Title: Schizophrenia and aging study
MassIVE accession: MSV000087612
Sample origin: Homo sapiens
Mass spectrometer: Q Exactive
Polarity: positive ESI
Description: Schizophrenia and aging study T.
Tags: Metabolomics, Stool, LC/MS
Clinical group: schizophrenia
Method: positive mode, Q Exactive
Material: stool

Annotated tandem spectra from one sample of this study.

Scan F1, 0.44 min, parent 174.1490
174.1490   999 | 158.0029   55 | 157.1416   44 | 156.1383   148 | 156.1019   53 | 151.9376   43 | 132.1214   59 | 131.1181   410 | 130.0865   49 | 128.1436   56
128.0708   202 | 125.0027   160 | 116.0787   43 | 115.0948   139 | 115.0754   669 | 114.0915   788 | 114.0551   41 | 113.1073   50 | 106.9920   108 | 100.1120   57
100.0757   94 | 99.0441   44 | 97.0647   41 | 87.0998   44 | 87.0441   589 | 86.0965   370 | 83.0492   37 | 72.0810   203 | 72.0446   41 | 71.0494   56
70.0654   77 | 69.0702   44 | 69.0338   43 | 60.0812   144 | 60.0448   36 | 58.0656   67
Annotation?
Composition C9H20NO2+; not identified further. Confidence 1.00.
Chance of each structure for C9H20NO2 [M]+: Butyrylcholine, CCCC(=O)OCC[N+](C)(C)C 0.08; [(2R)-2-hydroxy-4-oxohexyl]-trimethylazanium, CCC(=O)CC(O)C[N+](C)(C)C 0.04; something else 0.88
Annotated peaks: 174.1490 C9H20NO2+ (precursor); 156.1383 C9H18NO+ (H2O lost); 130.0865 C6H12NO2+ (C3H8 lost); 128.1436 C8H18N+ (CH2O2 lost); 115.0754 C6H11O2+ (C3H9N lost); 114.0915 C6H12NO+ (C3H8O lost); 100.1120 C6H14N+ (C3H6O2 lost); 100.0757 C5H10NO+ (C4H10O lost); 97.0647 C6H9O+ (C3H11NO lost); 87.0441 C4H7O2+ (C5H13N lost); 86.0965 C5H12N+ (C4H8O2 lost); 83.0492 C5H7O+ (C4H13NO lost); 72.0810 C4H10N+; 72.0446 C3H6NO+; 71.0494 C4H7O+; 70.0654 C4H8N+; 69.0702 C5H9+; 69.0338 C4H5O+; 60.0812 C3H10N+; 60.0448 C2H6NO+; 58.0656 C3H8N+

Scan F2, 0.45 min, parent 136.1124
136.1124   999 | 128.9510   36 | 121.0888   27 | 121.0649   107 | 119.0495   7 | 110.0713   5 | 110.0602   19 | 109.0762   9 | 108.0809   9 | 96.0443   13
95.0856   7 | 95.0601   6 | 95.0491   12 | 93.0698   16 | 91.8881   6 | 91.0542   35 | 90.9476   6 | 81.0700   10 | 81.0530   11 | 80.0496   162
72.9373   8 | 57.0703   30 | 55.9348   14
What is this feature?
Composition C9H14N+; not identified further. Confidence 0.97.
Annotated peaks: 136.1124 C9H14N+ (precursor); 121.0888 C8H11N+•; 108.0809 C7H10N+ (C2H4 lost); 95.0856 C7H11+ (C2H3N lost); 93.0698 C7H9+ (C2H5N lost); 91.0542 C7H7+ (C2H7N lost); 81.0700 C6H9+ (C3H5N lost); 80.0496 C5H6N+ (C4H8 lost); 57.0703 C4H9+ (C5H5N lost)

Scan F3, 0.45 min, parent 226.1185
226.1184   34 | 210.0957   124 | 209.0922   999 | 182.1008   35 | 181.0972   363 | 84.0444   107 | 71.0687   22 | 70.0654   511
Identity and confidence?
Composition C10H16N3O3+; not identified further. Class: Carboxylic acids and derivatives. Confidence 1.00.
Annotated peaks: 226.1184 C10H16N3O3+ (precursor); 209.0922 C10H13N2O3+ (NH3 lost); 181.0972 C9H13N2O2+ (CH3NO lost); 84.0444 C4H6NO+; 70.0654 C4H8N+

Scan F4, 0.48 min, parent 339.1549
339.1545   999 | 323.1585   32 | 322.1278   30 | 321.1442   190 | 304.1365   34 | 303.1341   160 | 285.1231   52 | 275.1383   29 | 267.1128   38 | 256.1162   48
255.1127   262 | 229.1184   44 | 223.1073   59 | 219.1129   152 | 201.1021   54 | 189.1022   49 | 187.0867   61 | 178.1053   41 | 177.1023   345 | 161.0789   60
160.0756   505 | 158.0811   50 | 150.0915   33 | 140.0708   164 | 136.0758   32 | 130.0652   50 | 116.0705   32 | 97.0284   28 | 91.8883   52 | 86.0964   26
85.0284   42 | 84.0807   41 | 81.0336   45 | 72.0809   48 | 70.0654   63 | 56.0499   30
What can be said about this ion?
C16H23N2O6+; most likely C16H22N2O6 as [M+H]+. No structure assigned. Confidence 0.96.
Chance of each structure for C16H22N2O6 [M+H]+: OCC1OC(NCCc2c[nH]c3ccc(O)cc23)C(O)C(O)C1O (in silico) 0.09; O=CC(NCCc1c[nH]c2ccc(O)cc12)C(O)C(O)C(O)CO (in silico) 0.04; Desoxyfructo-serotonin, O=C(CNCCc1c[nH]c2ccc(O)cc12)C(O)C(O)C(O)CO 0.03; something else 0.84
Annotated peaks: 339.1545 C16H23N2O6+ (precursor); 322.1278 C16H20NO6+ (NH3 lost); 321.1442 C16H21N2O5+ (H2O lost); 303.1341 C16H19N2O4+ (2 H2O lost); 285.1231 C16H17N2O3+ (3 H2O lost); 275.1383 C15H19N2O3+ (CH2O2 + H2O lost); 267.1128 C16H15N2O2+ (H8O4 lost); 255.1127 C15H15N2O2+ (CH8O4 lost); 229.1184 C10H17N2O4+; 223.1073 C11H15N2O3+; 219.1129 C12H15N2O2+; 201.1021 C12H13N2O+; 189.1022 C11H13N2O+; 187.0867 C11H11N2O+; 177.1023 C10H13N2O+; 160.0756 C10H10NO+; 158.0811 C7H12NO3+; 150.0915 C9H12NO+; 140.0708 C7H10NO2+; 136.0758 C8H10NO+; 130.0652 C9H8N+; 116.0705 C5H10NO2+; 97.0284 C5H5O2+; 86.0964 C5H12N+; 85.0284 C4H5O2+; 84.0807 C5H10N+; 81.0336 C5H5O+; 72.0809 C4H10N+; 70.0654 C4H8N+; 56.0499 C3H6N+

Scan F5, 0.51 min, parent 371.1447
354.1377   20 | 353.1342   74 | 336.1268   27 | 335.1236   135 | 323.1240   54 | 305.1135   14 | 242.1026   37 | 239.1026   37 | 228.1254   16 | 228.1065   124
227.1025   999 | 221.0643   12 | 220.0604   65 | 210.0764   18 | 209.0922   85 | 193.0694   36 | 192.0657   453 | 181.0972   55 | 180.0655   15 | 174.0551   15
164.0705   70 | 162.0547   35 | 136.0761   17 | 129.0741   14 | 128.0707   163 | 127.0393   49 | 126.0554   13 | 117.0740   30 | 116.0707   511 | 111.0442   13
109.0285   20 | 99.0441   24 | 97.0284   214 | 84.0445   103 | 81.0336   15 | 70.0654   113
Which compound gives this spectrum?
Composition C16H23N2O8+; not identified further. Class: Carboxylic acids and derivatives. Confidence 1.00.
Annotated peaks: 353.1342 C16H21N2O7+ (H2O lost); 335.1236 C16H19N2O6+ (2 H2O lost); 323.1240 C15H19N2O6+ (CH4O2 lost); 227.1025 C10H15N2O4+; 220.0604 C11H10NO4+; 209.0922 C10H13N2O3+; 192.0657 C10H10NO3+; 181.0972 C9H13N2O2+; 164.0705 C9H10NO2+; 128.0707 C6H10NO2+; 127.0393 C6H7O3+; 116.0707 C5H10NO2+; 97.0284 C5H5O2+; 84.0445 C4H6NO+; 70.0654 C4H8N+

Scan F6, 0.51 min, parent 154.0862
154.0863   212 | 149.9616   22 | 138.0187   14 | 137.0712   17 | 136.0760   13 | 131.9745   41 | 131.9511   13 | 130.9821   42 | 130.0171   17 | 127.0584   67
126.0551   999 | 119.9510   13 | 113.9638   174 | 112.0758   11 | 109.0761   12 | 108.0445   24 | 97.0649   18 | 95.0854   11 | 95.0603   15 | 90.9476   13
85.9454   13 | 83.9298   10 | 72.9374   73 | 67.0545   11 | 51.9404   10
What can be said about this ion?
Composition C8H12NO2+; not identified further. Confidence 0.97.
Annotated peaks: 154.0863 C8H12NO2+ (precursor); 126.0551 C6H8NO2+ (C2H4 lost)

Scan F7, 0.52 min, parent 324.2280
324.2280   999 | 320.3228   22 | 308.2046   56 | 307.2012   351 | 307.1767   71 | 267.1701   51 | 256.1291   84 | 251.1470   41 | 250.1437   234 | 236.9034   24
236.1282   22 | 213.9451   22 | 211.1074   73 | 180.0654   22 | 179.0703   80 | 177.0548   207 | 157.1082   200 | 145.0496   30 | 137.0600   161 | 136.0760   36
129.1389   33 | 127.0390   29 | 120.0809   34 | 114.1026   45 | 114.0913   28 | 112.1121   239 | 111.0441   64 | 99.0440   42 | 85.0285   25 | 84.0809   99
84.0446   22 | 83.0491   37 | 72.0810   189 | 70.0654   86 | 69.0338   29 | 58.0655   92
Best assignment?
C17H30N3O3+; most likely C17H29N3O3 as [M+H]+. No structure assigned. Confidence 0.93.
Chance of each structure for C17H29N3O3 [M+H]+: COc1cc(CCC(=O)NCCCCNCCCN)ccc1O (in silico) 0.07; COc1ccc(CCC(=O)NCCCCNCCCN)cc1O (in silico) 0.04; something else 0.89
Annotated peaks: 324.2280 C17H30N3O3+ (precursor); 307.2012 C17H27N2O3+ (NH3 lost); 267.1701 C14H23N2O3+ (C3H7N lost); 250.1437 C14H20NO3+ (C3H10N2 lost); 236.1282 C13H18NO3+ (C4H12N2 lost); 211.1074 C10H15N2O3+; 180.0654 C9H10NO3+; 179.0703 C10H11O3+; 177.0548 C10H9O3+; 137.0600 C8H9O2+; 136.0760 C8H10NO+; 129.1389 C7H17N2+; 127.0390 C6H7O3+; 120.0809 C8H10N+; 114.1026 C5H12N3+; 114.0913 C6H12NO+; 112.1121 C7H14N+; 111.0441 C6H7O2+; 99.0440 C5H7O2+; 85.0285 C4H5O2+; 84.0809 C5H10N+; 84.0446 C4H6NO+; 83.0491 C5H7O+; 72.0810 C4H10N+; 70.0654 C4H8N+; 69.0338 C4H5O+; 58.0655 C3H8N+

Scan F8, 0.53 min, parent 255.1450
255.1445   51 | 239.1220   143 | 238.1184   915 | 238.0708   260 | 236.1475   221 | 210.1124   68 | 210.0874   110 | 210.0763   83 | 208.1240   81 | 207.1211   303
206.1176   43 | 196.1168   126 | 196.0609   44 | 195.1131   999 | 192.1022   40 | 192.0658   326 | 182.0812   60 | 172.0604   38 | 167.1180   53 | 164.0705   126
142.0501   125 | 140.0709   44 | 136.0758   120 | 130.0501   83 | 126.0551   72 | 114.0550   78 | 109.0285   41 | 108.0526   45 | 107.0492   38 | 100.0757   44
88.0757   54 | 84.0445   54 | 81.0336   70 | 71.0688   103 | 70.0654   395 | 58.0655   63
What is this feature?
Composition C11H19N4O3+; not identified further. Confidence 0.96.
Annotated peaks: 255.1445 C11H19N4O3+ (precursor); 238.1184 C11H16N3O3+ (NH3 lost); 210.0874 C9H12N3O3+ (C2H7N lost); 195.1131 C10H15N2O2+ (CH4N2O lost); 182.0812 C9H12NO3+ (C2H7N3 lost); 167.1180 C9H15N2O+ (C2H4N2O2 lost); 164.0705 C9H10NO2+ (C2H9N3O lost); 142.0501 C6H8NO3+; 140.0709 C7H10NO2+; 136.0758 C8H10NO+; 130.0501 C5H8NO3+; 126.0551 C6H8NO2+; 114.0550 C5H8NO2+; 109.0285 C6H5O2+; 100.0757 C5H10NO+; 88.0757 C4H10NO+; 84.0445 C4H6NO+; 81.0336 C5H5O+; 70.0654 C4H8N+; 58.0655 C3H8N+

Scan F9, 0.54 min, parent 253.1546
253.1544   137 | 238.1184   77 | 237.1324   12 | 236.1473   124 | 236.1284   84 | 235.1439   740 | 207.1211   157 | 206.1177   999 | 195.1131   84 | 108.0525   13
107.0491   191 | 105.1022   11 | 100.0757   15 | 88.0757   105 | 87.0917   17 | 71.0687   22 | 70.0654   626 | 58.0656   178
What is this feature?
C13H21N2O3+; most likely C13H20N2O3 as [M+H]+. No structure assigned. Confidence 0.85.
Chance of each structure for C13H20N2O3 [M+H]+: NCCC(O)CNC(=O)CCc1ccc(O)cc1 (in silico) 0.16; 3-ethyl-6-[(4-hydroxyphenyl)methyl]piperazine-2,5-diol, CCC1NC(O)C(Cc2ccc(O)cc2)NC1O 0.06; something else 0.78
Annotated peaks: 253.1544 C13H21N2O3+ (precursor); 236.1284 C13H18NO3+ (NH3 lost); 235.1439 C13H19N2O2+ (H2O lost); 206.1177 C12H16NO2+ (CH5NO lost); 195.1131 C10H15N2O2+ (C3H6O lost); 107.0491 C7H7O+; 88.0757 C4H10NO+; 70.0654 C4H8N+; 58.0656 C3H8N+

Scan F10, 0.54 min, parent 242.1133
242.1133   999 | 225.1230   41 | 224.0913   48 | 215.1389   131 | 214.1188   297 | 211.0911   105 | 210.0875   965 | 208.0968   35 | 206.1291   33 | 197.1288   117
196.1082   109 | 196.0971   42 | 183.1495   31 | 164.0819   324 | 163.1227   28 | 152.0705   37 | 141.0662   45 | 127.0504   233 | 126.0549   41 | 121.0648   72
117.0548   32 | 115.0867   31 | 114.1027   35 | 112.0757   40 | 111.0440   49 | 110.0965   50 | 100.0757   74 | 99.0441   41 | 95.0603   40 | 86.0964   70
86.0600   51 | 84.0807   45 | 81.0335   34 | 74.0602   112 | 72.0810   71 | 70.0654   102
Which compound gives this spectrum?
C10H16N3O4+; most likely C10H15N3O4 as [M+H]+. No structure assigned. Confidence 0.93.
Chance of each structure for C10H15N3O4 [M+H]+: COCCC(=O)NC(Cc1cnc[nH]1)C(=O)O 0.34; 2-imino-3-methylene-5-(carboxy-threoninyl)pyrrolidine, C=C1CC(C(=O)NC(C(=O)O)C(C)O)NC1=N 0.04; something else 0.62
Annotated peaks: 242.1133 C10H16N3O4+ (precursor); 214.1188 C9H16N3O3+ (CO lost); 210.0875 C9H12N3O3+ (CH4O lost); 196.1082 C9H14N3O2+ (CH2O2 lost); 164.0819 C8H10N3O+ (C2H6O3 lost); 141.0662 C6H9N2O2+; 127.0504 C5H7N2O2+; 126.0549 C6H8NO2+; 121.0648 C8H9O+; 112.0757 C6H10NO+; 111.0440 C6H7O2+; 110.0965 C7H12N+; 100.0757 C5H10NO+; 99.0441 C5H7O2+; 95.0603 C5H7N2+; 86.0964 C5H12N+; 86.0600 C4H8NO+; 84.0807 C5H10N+; 74.0602 C3H8NO+; 72.0810 C4H10N+; 70.0654 C4H8N+

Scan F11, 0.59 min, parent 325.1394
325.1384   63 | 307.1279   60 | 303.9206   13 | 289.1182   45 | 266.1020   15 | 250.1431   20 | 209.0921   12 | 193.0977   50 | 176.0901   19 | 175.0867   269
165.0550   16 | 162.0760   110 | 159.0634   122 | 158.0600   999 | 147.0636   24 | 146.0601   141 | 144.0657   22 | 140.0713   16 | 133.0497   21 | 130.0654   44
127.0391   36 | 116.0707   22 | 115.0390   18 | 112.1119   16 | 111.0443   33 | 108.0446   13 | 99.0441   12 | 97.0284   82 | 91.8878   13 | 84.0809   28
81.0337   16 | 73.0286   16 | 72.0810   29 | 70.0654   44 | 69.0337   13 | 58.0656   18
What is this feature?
Tentative composition C15H21N2O6+. Confidence 0.86.
Annotated peaks: 325.1384 C15H21N2O6+ (precursor); 307.1279 C15H19N2O5+ (H2O lost); 289.1182 C15H17N2O4+ (2 H2O lost); 193.0977 C10H13N2O2+; 175.0867 C10H11N2O+; 162.0760 C6H12NO4+; 158.0600 C10H8NO+; 146.0601 C9H8NO+; 130.0654 C9H8N+; 97.0284 C5H5O2+; 70.0654 C4H8N+

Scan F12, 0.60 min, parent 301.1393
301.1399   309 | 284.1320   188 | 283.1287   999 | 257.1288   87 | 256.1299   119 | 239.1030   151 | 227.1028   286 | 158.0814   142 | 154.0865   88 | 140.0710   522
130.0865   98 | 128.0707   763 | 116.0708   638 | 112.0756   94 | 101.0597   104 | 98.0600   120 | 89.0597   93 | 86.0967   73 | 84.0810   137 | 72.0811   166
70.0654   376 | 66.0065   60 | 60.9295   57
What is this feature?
C13H21N2O6+; most likely C13H20N2O6 as [M+H]+. No structure assigned. Confidence 0.78.
Annotated peaks: 301.1399 C13H21N2O6+ (precursor); 283.1287 C13H19N2O5+ (H2O lost); 239.1030 C11H15N2O4+ (C2H6O2 lost); 227.1028 C10H15N2O4+ (C3H6O2 lost); 158.0814 C7H12NO3+; 154.0865 C8H12NO2+; 140.0710 C7H10NO2+; 130.0865 C6H12NO2+; 128.0707 C6H10NO2+; 116.0708 C5H10NO2+; 112.0756 C6H10NO+; 101.0597 C5H9O2+; 98.0600 C5H8NO+; 89.0597 C4H9O2+; 86.0967 C5H12N+; 84.0810 C5H10N+; 72.0811 C4H10N+; 70.0654 C4H8N+

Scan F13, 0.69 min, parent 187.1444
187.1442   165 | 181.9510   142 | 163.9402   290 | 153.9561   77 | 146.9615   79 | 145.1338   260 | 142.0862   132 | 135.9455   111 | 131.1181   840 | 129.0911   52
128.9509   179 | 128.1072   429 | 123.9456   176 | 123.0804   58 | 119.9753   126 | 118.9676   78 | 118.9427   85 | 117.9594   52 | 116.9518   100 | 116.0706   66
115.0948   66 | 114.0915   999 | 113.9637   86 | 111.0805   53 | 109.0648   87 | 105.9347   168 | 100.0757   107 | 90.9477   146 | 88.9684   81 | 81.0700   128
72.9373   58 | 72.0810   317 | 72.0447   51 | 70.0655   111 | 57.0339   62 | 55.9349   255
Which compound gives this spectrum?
Composition C9H19N2O2+; not identified further. Class: Carboxylic acids and derivatives. May be an in-source fragment. Confidence 0.99.
Annotated peaks: 187.1442 C9H19N2O2+ (precursor); 145.1338 C7H17N2O+ (C2H2O lost); 142.0862 C7H12NO2+ (C2H7N lost); 131.1181 C6H15N2O+ (C3H4O lost); 129.0911 C7H13O2+ (C2H6N2 lost); 128.1072 C7H14NO+ (C2H5NO lost); 123.0804 C8H11O+ (CH8N2O lost); 116.0706 C5H10NO2+ (C4H9N lost); 114.0915 C6H12NO+ (C3H7NO lost); 111.0805 C7H11O+ (C2H8N2O lost); 109.0648 C7H9O+ (C2H10N2O lost); 100.0757 C5H10NO+ (C4H9NO lost); 81.0700 C6H9+; 72.0810 C4H10N+; 72.0447 C3H6NO+; 70.0655 C4H8N+; 57.0339 C3H5O+

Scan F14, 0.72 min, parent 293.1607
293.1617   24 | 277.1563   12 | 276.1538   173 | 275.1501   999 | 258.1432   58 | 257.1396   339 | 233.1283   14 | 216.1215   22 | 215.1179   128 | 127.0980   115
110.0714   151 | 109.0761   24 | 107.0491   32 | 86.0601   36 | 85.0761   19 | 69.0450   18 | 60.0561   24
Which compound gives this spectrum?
Tentative composition C14H21N4O3+. Another ion of the same compound would help confirm this. Confidence 0.89.
Annotated peaks: 293.1617 C14H21N4O3+ (precursor); 275.1501 C14H19N4O2+ (H2O lost); 257.1396 C14H17N4O+ (2 H2O lost); 215.1179 C13H15N2O+ (CH6N2O2 lost); 127.0980 C5H11N4+; 110.0714 C5H8N3+

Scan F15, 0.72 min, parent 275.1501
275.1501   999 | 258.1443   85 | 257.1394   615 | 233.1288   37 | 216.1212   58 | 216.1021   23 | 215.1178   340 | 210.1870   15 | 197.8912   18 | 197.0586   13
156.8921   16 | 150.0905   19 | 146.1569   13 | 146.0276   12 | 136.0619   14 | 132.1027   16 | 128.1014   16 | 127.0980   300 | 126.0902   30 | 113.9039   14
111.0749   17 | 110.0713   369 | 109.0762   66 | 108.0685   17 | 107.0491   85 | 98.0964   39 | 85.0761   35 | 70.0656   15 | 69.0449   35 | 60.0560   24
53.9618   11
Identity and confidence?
Composition C14H19N4O2+; not identified further. Confidence 0.97.
Annotated peaks: 275.1501 C14H19N4O2+ (precursor); 257.1394 C14H17N4O+ (H2O lost); 233.1288 C13H17N2O2+ (CH2N2 lost); 215.1178 C13H15N2O+ (CH4N2O lost); 127.0980 C5H11N4+; 110.0713 C5H8N3+; 109.0762 C6H9N2+; 107.0491 C7H7O+; 98.0964 C6H12N+; 85.0761 C4H9N2+; 69.0449 C3H5N2+

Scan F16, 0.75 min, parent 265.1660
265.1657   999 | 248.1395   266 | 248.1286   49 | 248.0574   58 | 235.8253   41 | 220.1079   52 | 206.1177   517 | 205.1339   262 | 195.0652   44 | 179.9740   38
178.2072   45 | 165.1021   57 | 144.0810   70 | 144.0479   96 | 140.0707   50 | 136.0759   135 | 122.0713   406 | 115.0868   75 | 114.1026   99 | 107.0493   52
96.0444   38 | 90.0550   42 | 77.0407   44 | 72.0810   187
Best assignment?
C13H21N4O2+; most likely C13H20N4O2 as [M+H]+. No structure assigned. Confidence 0.79.
Chance of each structure for C13H20N4O2 [M+H]+: NC(N)=NCCCCNC(=O)Cc1ccc(O)cc1 0.14; something else 0.86
Annotated peaks: 265.1657 C13H21N4O2+ (precursor); 248.1395 C13H18N3O2+ (NH3 lost); 220.1079 C11H14N3O2+ (C2H7N lost); 206.1177 C12H16NO2+ (CH5N3 lost); 205.1339 C12H17N2O+ (CH4N2O lost); 165.1021 C9H13N2O+; 144.0810 C10H10N+; 140.0707 C7H10NO2+; 136.0759 C8H10NO+; 122.0713 C6H8N3+; 115.0868 C5H11N2O+; 114.1026 C5H12N3+; 107.0493 C7H7O+; 96.0444 C5H6NO+; 90.0550 C3H8NO2+; 72.0810 C4H10N+

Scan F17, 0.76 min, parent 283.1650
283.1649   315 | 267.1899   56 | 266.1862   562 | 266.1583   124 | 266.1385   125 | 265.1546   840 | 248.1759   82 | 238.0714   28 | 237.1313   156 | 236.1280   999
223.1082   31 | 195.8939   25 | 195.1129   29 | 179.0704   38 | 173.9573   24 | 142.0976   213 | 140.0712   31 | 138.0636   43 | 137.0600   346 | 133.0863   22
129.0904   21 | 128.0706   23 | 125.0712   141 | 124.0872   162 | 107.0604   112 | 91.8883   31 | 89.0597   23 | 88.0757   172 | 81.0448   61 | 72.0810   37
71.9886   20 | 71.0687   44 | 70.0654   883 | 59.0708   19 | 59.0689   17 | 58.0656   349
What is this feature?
C14H23N2O4+; most likely C14H22N2O4 as [M+H]+. No structure assigned. Confidence 0.80.
Chance of each structure for C14H22N2O4 [M+H]+: COc1cc(CCC(=O)NCC(O)CCN)ccc1O (in silico) 0.17; something else 0.83
Annotated peaks: 283.1649 C14H23N2O4+ (precursor); 266.1385 C14H20NO4+ (NH3 lost); 265.1546 C14H21N2O3+ (H2O lost); 236.1280 C13H18NO3+ (CH5NO lost); 137.0600 C8H9O2+; 125.0712 C6H9N2O+; 107.0604 C6H7N2+; 88.0757 C4H10NO+; 81.0448 C4H5N2+; 70.0654 C4H8N+; 58.0656 C3H8N+

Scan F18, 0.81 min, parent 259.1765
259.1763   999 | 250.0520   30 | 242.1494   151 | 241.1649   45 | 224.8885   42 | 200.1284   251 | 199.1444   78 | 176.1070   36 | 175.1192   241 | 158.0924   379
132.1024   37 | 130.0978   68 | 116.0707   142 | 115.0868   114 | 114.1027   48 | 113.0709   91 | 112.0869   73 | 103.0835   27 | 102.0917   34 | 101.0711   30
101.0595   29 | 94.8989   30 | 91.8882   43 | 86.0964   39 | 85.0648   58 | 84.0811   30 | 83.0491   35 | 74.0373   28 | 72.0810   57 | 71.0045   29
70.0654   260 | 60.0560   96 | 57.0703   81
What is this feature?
[M+H]+, C11H22N4O3, CCCCC(=O)NC(CCCNC(=N)N)C(=O)O, Arg-C5:0 [level 2].
Annotated peaks: 259.1763 C11H23N4O3+ (precursor); 242.1494 C11H20N3O3+ (NH3 lost); 200.1284 C10H18NO3+ from *CCCC(NC(=O)CCCC)C(=O)O; 199.1444 C10H19N2O2+ (CH4N2O lost); 175.1192 C6H15N4O2+ from *NC(CCCNC(=N)N)C(=O)O; 158.0924 C6H12N3O2+ from *C(CCCNC(=N)N)C(=O)O; 130.0978 C5H12N3O+; 116.0707 C5H10NO2+; 115.0868 C5H11N2O+; 114.1027 C5H12N3+; 113.0709 C5H9N2O+; 112.0869 C5H10N3+; 102.0917 C5H12NO+ from *NC(=O)CCCC; 86.0964 C5H12N+; 85.0648 C5H9O+ from *C(=O)CCCC; 72.0810 C4H10N+; 70.0654 C4H8N+; 57.0703 C4H9+ from *CCCC
